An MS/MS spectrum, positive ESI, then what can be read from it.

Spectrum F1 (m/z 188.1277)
72.0814:6 84.0448:8 84.0812:3[C5H10N+] 86.0968:2 100.0760:3[C5H10NO+ loss of C4H8O2] 102.0915:4 110.0603:2 113.9638:3 118.0863:3 123.0233:3 124.1120:4[C8H14N+ loss of CH2O2 + H2O] 128.0706:7[C6H10NO2+ loss of C3H8O] 130.0861:15 131.9741:6 142.0861:13[C7H12NO2+ loss of C2H6O] 142.1225:100[C8H16NO+ loss of CH2O2] 152.0704:3 159.9693:3 160.0971:3[C7H14NO3+ loss of C2H4] 170.0805:4 170.1174:6[C9H16NO2+ loss of H2O] 188.1277:26[C9H18NO3+ precursor]
Annotation?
Level 3: related to the [M+H]+ ion of a known compound, O=C(O)C1CCCN1CC(O)C(O)CO, with -O2 (-31.9898 Da). That gives C9H17NO3 ([M+H]+). The link is tentative. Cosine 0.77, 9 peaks. RT = 221 s

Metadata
Organism or sample type: Mus musculus
Sample metadata: treatment: high-fat diet
Dataset: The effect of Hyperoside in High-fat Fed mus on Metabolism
